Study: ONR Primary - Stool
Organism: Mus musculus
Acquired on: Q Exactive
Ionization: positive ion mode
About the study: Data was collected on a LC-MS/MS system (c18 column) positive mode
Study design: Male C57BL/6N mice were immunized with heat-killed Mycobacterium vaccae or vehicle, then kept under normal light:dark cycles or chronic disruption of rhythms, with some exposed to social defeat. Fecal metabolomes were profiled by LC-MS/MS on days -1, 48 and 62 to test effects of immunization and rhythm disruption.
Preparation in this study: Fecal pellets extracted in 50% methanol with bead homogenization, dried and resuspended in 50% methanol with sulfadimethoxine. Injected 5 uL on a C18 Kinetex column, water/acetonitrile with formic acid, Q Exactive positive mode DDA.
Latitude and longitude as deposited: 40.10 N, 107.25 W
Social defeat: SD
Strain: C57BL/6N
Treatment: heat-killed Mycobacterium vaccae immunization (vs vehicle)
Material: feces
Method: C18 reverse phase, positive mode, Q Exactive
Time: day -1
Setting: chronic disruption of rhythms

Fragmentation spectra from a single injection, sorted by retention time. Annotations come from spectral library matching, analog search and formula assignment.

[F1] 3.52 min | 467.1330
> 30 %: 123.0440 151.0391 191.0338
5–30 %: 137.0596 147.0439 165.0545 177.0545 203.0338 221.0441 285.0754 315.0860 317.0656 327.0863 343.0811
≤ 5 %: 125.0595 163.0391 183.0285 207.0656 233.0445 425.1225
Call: C25H23O9+; most likely C25H22O9 as [M+H]+. No structure assigned. Class: Flavonoids. Confidence 0.97.
Peak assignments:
- 123.0440 C7H7O2+
- 137.0596 C8H9O2+
- 147.0439 C9H7O2+
- 151.0391 C8H7O3+
- 163.0391 C9H7O3+
- 165.0545 C9H9O3+
- 177.0545 C10H9O3+
- 191.0338 C10H7O4+
- 203.0338 C11H7O4+
- 221.0441 C11H9O5+
- 233.0445 C12H9O5+
- 285.0754 C16H13O5+
- 315.0860 C17H15O6+
- 317.0656 C16H13O7+
- 327.0863 C18H15O6+
- 343.0811 C18H15O7+
- 425.1225 C23H21O8+
Candidates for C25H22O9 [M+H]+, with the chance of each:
- COc1cc(C2CC(=O)Oc3cc(O)c4c(c32)OC(c2ccc(O)c(O)c2)C(O)C4)ccc1O, p=11%
- not listed, p=89%

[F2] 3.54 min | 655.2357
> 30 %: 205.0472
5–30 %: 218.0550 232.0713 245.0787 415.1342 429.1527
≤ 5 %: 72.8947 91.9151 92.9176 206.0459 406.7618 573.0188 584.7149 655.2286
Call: C32H40NaO13+; most likely C32H40O13 as [M+Na]+. No structure assigned. Confidence 0.97.
Peak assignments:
- 205.0472 C9H10NaO4+
- 218.0550 C10H11NaO4+•
- 232.0713 C11H13NaO4+•
- 245.0787 C12H14NaO4+
- 429.1527 C21H26NaO8+
- 655.2286 C32H40NaO13+ precursor
Candidates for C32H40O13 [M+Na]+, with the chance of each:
- COc1cc(C(O)C(CO)Oc2c(OC)cc(C(O)C(CO)Oc3c(OC)cc(C=CCO)cc3OC)cc2OC)ccc1O (in silico), p=8%
- COc1cc(C(O)C(CO)Oc2c(OC)cc(C=CCO)cc2OC)ccc1OC(CO)C(O)c1cc(OC)c(O)c(OC)c1 (in silico), p=3%
- not listed, p=89%

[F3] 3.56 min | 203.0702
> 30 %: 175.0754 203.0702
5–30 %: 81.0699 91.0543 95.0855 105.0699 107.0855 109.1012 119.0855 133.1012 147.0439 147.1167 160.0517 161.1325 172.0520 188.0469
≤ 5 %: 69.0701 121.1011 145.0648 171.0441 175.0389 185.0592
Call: Ion formula C12H11O3+; adduct and structure open. Confidence 0.99.
Peak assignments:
- 91.0543 C7H7+
- 105.0699 C8H9+
- 119.0855 C9H11+
- 145.0648 C10H9O+
- 147.0439 C9H7O2+
- 160.0517 C10H8O2+•
- 171.0441 C11H7O2+
- 172.0520 C11H8O2+•
- 175.0389 C10H7O3+
- 175.0754 C11H11O2+
- 185.0592 C12H9O2+
- 188.0469 C11H8O3+•
- 203.0702 C12H11O3+ precursor

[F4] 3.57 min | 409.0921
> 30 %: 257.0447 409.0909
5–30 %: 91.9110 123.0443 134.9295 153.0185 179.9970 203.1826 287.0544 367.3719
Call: C22H17O8+; most likely C22H16O8 as [M+H]+. No structure assigned. Class: Flavonoids. Confidence 0.94.
Peak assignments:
- 123.0443 C7H7O2+
- 153.0185 C7H5O4+
- 257.0447 C14H9O5+
- 287.0544 C15H11O6+
- 409.0909 C22H17O8+ precursor
Candidates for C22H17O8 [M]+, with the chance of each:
- Oc1cc(O)c2cc3c4c(c(O)cc3[o+]c2c1)CC(O)C(c1ccc(O)c(O)c1)O4, p=14%
- not listed, p=86%

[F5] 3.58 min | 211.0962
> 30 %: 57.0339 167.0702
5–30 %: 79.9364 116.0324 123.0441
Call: Ion formula C11H15O4+; adduct and structure open. Confidence 0.98.
Peak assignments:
- 57.0339 C3H5O+
- 123.0441 C7H7O2+
- 167.0702 C9H11O3+
Candidates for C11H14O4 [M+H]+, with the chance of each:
- 4-(3-hydroxyprop-2-enyl)-2,6-dimethoxyphenol, COc1cc(CC=CO)cc(OC)c1O, p=24%
- Propiosyringone, CCC(=O)c1cc(OC)c(O)c(OC)c1, p=4%
- not listed, p=72%

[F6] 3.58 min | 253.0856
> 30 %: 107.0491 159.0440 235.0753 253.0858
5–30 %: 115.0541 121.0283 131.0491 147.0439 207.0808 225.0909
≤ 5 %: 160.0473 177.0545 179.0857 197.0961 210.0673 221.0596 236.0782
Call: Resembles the [M+H-H2O]+ spectrum of 3-[2-(phenylmethoxy)phenyl]prop-2-enoic acid (O=C(O)C=Cc1ccccc1OCc1ccccc1, m/z 237.0910); the precursor differs by +O. (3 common, 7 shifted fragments) That gives C16H13O3+. Probably an extra oxygen (hydroxylated or oxidized form); the site is not known. Treat the relationship as a lead only.
Peak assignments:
- 107.0491 C7H7O+
- 115.0541 C9H7+
- 131.0491 C9H7O+
- 147.0439 C9H7O2+
- 159.0440 C10H7O2+
- 197.0961 C14H13O+
- 207.0808 C15H11O+
- 225.0909 C15H13O2+
- 235.0753 C16H11O2+
- 253.0858 C16H13O3+ precursor

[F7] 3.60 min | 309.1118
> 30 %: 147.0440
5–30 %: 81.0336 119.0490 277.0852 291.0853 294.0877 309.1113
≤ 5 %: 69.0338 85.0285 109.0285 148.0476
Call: Ion formula C19H17O4+; adduct and structure open. Confidence 1.00.
Peak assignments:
- 81.0336 C5H5O+
- 119.0490 C8H7O+
- 147.0440 C9H7O2+
- 277.0852 C18H13O3+
- 309.1113 C19H17O4+ precursor

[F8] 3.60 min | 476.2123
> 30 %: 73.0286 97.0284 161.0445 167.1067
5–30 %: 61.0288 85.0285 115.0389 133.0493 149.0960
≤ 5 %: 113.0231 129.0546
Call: C21H34NO11+; most likely C21H30O11 as [M+NH4]+. No structure assigned. Class: Prenol lipids. Confidence 0.99.
Peak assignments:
- 61.0288 C2H5O2+
- 73.0286 C3H5O2+
- 85.0285 C4H5O2+
- 97.0284 C5H5O2+
- 115.0389 C5H7O3+
- 133.0493 C5H9O4+
- 149.0960 C10H13O+
- 161.0445 C6H9O5+
- 167.1067 C10H15O2+

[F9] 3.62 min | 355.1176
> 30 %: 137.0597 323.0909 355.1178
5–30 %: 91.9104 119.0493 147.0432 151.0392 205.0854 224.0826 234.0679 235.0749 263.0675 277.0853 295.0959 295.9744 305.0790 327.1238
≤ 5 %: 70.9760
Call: Ion formula C20H19O6+; adduct and structure open. Confidence 0.99.
Peak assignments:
- 119.0493 C8H7O+
- 137.0597 C8H9O2+
- 147.0432 C9H7O2+
- 151.0392 C8H7O3+
- 205.0854 C12H13O3+
- 235.0749 C16H11O2+
- 277.0853 C18H13O3+
- 295.0959 C18H15O4+
- 323.0909 C19H15O5+
- 355.1178 C20H19O6+ precursor
Candidates, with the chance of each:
- COc1cc(C=C(C=O)C(C=O)=Cc2ccc(O)c(OC)c2)ccc1O as [M+H]+, p=13%
- COc1cc(C2OC(=O)C3C(c4ccc(O)c(OC)c4)OCC23)ccc1O as [M+H-H2O]+, p=4%
- COc1cc(C2OC(c3ccc(O)c(OC)c3)C3C(=O)OCC23)ccc1O as [M+H-H2O]+, p=3%
- not listed, p=80%

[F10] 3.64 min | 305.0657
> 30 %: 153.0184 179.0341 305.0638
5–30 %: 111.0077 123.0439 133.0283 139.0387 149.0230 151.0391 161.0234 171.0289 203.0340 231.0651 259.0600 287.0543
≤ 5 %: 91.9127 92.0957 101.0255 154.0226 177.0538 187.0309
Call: Level 3: related to the [M+H]+ ion of 3-(3,4-Dihydroxyphenyl)-1-(2,4,6-trihydroxyphenyl)prop-2-en-1-one, O=C(C=Cc1ccc(O)c(O)c1)c1c(O)cc(O)cc1O, with +O (+15.9949 Da). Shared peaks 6, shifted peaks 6. Likely C15H12O7, observed as [M+H]+. Probably an extra oxygen (hydroxylated or oxidized form); the site is not known. The scaffold is a hypothesis.
Peak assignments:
- 111.0077 C5H3O3+
- 123.0439 C7H7O2+
- 139.0387 C7H7O3+
- 151.0391 C8H7O3+
- 153.0184 C7H5O4+
- 161.0234 C9H5O3+
- 171.0289 C7H7O5+
- 177.0538 C10H9O3+
- 179.0341 C9H7O4+
- 203.0340 C11H7O4+
- 287.0543 C15H11O6+
- 305.0638 C15H13O7+ precursor

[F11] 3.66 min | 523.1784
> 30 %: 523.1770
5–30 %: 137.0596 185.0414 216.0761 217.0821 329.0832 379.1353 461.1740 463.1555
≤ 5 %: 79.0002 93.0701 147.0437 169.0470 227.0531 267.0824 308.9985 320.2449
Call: C23H32NaO12+; most likely C23H32O12 as [M+Na]+. No structure assigned. Confidence 0.97.
Peak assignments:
- 93.0701 C7H9+
- 137.0596 C8H9O2+
- 147.0437 C9H7O2+
- 169.0470 C6H10NaO4+
- 185.0414 C6H10NaO5+
- 216.0761 C11H13NaO3+•
- 227.0531 C8H12NaO6+
- 329.0832 C12H18NaO9+
- 379.1353 C17H24NaO8+
- 523.1770 C23H32NaO12+ precursor
Candidates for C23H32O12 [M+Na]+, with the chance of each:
- CC=Cc1cc(OC)c(OC2OC(COC(=O)CC(C)(O)CC(=O)O)C(O)C(O)C2O)c(OC)c1 (in silico), p=17%
- not listed, p=83%

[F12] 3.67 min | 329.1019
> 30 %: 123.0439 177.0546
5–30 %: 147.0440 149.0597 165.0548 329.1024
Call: Ion formula C18H17O6+; adduct and structure open. Confidence 0.98.
Peak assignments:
- 123.0439 C7H7O2+
- 147.0440 C9H7O2+
- 149.0597 C9H9O2+
- 165.0548 C9H9O3+
- 177.0546 C10H9O3+
- 329.1024 C18H17O6+ precursor

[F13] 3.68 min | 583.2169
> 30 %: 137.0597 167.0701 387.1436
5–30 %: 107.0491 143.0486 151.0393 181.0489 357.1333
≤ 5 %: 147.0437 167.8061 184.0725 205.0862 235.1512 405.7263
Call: Ion formula C31H35O11+; adduct and structure open. Class: Furanoid lignans. Confidence 0.97.
Peak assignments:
- 107.0491 C7H7O+
- 137.0597 C8H9O2+
- 143.0486 C10H7O+
- 151.0393 C8H7O3+
- 167.0701 C9H11O3+
- 181.0489 C9H9O4+
- 357.1333 C20H21O6+
- 387.1436 C21H23O7+

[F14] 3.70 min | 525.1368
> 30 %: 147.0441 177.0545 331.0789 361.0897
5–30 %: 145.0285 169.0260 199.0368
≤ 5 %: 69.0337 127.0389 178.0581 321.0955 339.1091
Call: C25H26NaO11+; most likely C25H26O11 as [M+Na]+. No structure assigned. Confidence 0.97.
Peak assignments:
- 127.0389 C6H7O3+
- 145.0285 C9H5O2+
- 147.0441 C9H7O2+
- 169.0260 C9H6NaO2+
- 177.0545 C10H9O3+
- 199.0368 C10H8NaO3+
- 331.0789 C15H16NaO7+
- 361.0897 C16H18NaO8+
Candidates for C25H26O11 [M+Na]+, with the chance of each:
- COc1cc(C=CC(=O)OC2C(OC(=O)C=Cc3ccc(O)cc3)OC(CO)C(O)C2O)ccc1O (in silico), p=7%
- COc1cc(C=CC(=O)OC2OC(CO)C(O)C(O)C2OC(=O)C=Cc2ccc(O)cc2)ccc1O (in silico), p=4%
- COc1cc(C=CC(=O)OC2C(O)C(CO)OC(O)C2OC(=O)C=Cc2ccc(O)cc2)ccc1O (in silico), p=3%
- not listed, p=86%

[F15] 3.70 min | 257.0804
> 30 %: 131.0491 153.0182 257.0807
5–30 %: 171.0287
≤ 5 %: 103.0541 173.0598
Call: Neutral formula C15H12O4 ([M+H]+); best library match Pinocembrin, SMILES O=C1CC(c2ccccc2)Oc2cc(O)cc(O)c21. Class: Phenylpropanoids and polyketides > Flavonoids.
Peak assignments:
- 103.0541 C8H7+
- 131.0491 C9H7O+
- 153.0182 C7H5O4+
- 173.0598 C11H9O2+
- 257.0807 C15H13O4+ precursor

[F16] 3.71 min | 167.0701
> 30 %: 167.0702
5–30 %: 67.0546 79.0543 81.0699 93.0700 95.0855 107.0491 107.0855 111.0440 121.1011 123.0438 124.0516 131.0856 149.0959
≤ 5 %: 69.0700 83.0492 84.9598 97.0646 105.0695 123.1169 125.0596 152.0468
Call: Ion formula C9H11O3+; adduct and structure open. Confidence 0.99.
Peak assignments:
- 67.0546 C5H7+
- 69.0700 C5H9+
- 79.0543 C6H7+
- 81.0699 C6H9+
- 83.0492 C5H7O+
- 93.0700 C7H9+
- 95.0855 C7H11+
- 97.0646 C6H9O+
- 105.0695 C8H9+
- 107.0491 C7H7O+
- 111.0440 C6H7O2+
- 123.0438 C7H7O2+
- 124.0516 C7H8O2+•
- 125.0596 C7H9O2+
- 152.0468 C8H8O3+•
- 167.0702 C9H11O3+ precursor

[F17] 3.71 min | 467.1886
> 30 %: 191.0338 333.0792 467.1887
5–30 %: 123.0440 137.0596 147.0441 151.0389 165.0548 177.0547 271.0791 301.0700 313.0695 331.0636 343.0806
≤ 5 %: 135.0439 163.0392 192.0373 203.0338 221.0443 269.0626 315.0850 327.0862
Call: C21H32NaO10+; most likely C21H32O10 as [M+Na]+. No structure assigned. Another ion of the same compound would help confirm this. Confidence 0.91.
Peak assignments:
- 123.0440 C7H7O2+
- 135.0439 C8H7O2+
- 137.0596 C8H9O2+
- 147.0441 C9H7O2+
- 151.0389 C8H7O3+
- 163.0392 C9H7O3+
- 165.0548 C9H9O3+
- 177.0547 C10H9O3+
- 191.0338 C10H7O4+
- 203.0338 C11H7O4+
- 221.0443 C11H9O5+
- 269.0626 C10H14NaO7+
- 271.0791 C10H16NaO7+
- 331.0636 C11H16NaO10+
- 333.0792 C11H18NaO10+
- 467.1887 C21H32NaO10+ precursor

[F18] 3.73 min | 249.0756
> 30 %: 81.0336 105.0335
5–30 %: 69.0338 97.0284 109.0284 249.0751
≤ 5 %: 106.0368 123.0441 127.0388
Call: Ion formula C13H13O5+; adduct and structure open. Confidence 1.00.
Peak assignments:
- 69.0338 C4H5O+
- 81.0336 C5H5O+
- 97.0284 C5H5O2+
- 105.0335 C7H5O+
- 109.0284 C6H5O2+
- 249.0751 C13H13O5+ precursor
Candidates, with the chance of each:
- vacciniin, O=C(OCC1OC(O)C(O)C(O)C1O)c1ccccc1 as [M+H-2H2O]+, p=9%
- O=C(OC1COC2C(O)C(O)OC12)c1ccccc1 as [M+H-H2O]+, p=8%
- O=C(OC1C(O)C2COC(O2)C1O)c1ccccc1 as [M+H-H2O]+, p=7%
- O=C(OC1COC2C(=O)COC12)c1ccccc1 as [M+H]+, p=5%
- not listed, p=71%

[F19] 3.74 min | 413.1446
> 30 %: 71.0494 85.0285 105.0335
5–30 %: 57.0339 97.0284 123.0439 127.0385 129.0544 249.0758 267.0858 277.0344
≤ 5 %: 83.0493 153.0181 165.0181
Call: Ion formula C19H25O10+; adduct and structure open. Confidence 0.96.
Peak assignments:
- 57.0339 C3H5O+
- 71.0494 C4H7O+
- 83.0493 C5H7O+
- 85.0285 C4H5O2+
- 97.0284 C5H5O2+
- 105.0335 C7H5O+
- 123.0439 C7H7O2+
- 127.0385 C6H7O3+
- 129.0544 C6H9O3+
- 249.0758 C13H13O5+
- 267.0858 C13H15O6+

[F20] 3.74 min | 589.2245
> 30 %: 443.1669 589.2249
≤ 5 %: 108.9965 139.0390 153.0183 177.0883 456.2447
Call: C28H38NaO12+; most likely C28H38O12 as [M+Na]+. No structure assigned. Confidence 0.93.
Peak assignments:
- 139.0390 C7H7O3+
- 153.0183 C7H5O4+
- 177.0883 C9H14NaO2+
- 443.1669 C22H28NaO8+
- 589.2249 C28H38NaO12+ precursor

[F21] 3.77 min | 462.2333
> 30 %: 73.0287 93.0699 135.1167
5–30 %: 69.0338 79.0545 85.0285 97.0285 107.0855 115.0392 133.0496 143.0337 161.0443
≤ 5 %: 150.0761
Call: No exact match. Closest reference: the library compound, CC1(C)C2CC=C(COC3OC(COC4OCC(O)(CO)C4O)C(O)C(O)C3O)C1C2 ([M+NH4]+ 464.2490), shifted by -2.0157 (-H2). 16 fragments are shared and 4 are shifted. That gives C21H32O10 ([M+NH4]+). Treat the relationship as a lead only.
Peak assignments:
- 69.0338 C4H5O+
- 73.0287 C3H5O2+
- 79.0545 C6H7+
- 85.0285 C4H5O2+
- 93.0699 C7H9+
- 97.0285 C5H5O2+
- 107.0855 C8H11+
- 115.0392 C5H7O3+
- 133.0496 C5H9O4+
- 135.1167 C10H15+
- 143.0337 C6H7O4+
- 150.0761 C5H12NO4+
- 161.0443 C6H9O5+

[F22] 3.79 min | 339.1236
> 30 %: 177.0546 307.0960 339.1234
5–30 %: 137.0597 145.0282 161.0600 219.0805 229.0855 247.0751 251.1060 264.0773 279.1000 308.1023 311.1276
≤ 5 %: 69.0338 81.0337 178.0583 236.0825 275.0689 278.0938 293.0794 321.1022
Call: Ion formula C20H19O5+; adduct and structure open. Confidence 0.96.
Peak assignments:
- 81.0337 C5H5O+
- 137.0597 C8H9O2+
- 145.0282 C9H5O2+
- 161.0600 C10H9O2+
- 177.0546 C10H9O3+
- 219.0805 C16H11O+
- 229.0855 C14H13O3+
- 247.0751 C17H11O2+
- 251.1060 C17H15O2+
- 264.0773 C17H12O3+•
- 307.0960 C19H15O4+
- 311.1276 C19H19O4+
- 339.1234 C20H19O5+ precursor

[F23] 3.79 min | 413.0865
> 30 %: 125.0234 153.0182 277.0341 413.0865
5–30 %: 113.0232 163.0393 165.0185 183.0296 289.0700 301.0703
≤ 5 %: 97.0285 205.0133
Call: Ion formula C21H17O9+; adduct and structure open. Class: Flavonoids. Confidence 0.99.
Peak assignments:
- 113.0232 C5H5O3+
- 125.0234 C6H5O3+
- 153.0182 C7H5O4+
- 163.0393 C9H7O3+
- 165.0185 C8H5O4+
- 183.0296 C8H7O5+
- 277.0341 C13H9O7+
- 289.0700 C15H13O6+
- 301.0703 C16H13O6+
- 413.0865 C21H17O9+ precursor

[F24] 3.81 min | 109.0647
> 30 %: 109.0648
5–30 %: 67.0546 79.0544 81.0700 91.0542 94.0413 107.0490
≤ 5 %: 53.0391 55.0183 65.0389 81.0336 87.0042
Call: C7H9O+; most likely C7H8O as [M+H]+. No structure assigned. Confidence 0.97.
Peak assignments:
- 53.0391 C4H5+
- 55.0183 C3H3O+
- 65.0389 C5H5+
- 67.0546 C5H7+
- 79.0544 C6H7+
- 81.0336 C5H5O+
- 81.0700 C6H9+
- 91.0542 C7H7+
- 94.0413 C6H6O+•
- 109.0648 C7H9O+ precursor

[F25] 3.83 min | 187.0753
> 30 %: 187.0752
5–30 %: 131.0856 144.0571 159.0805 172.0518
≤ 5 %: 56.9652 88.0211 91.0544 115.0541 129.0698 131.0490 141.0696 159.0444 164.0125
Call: Ion formula C12H11O2+; adduct and structure open. Confidence 1.00.
Peak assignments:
- 91.0544 C7H7+
- 129.0698 C10H9+
- 131.0490 C9H7O+
- 131.0856 C10H11+
- 141.0696 C11H9+
- 144.0571 C10H8O+•
- 159.0444 C10H7O2+
- 159.0805 C11H11O+
- 172.0518 C11H8O2+•
- 187.0752 C12H11O2+ precursor
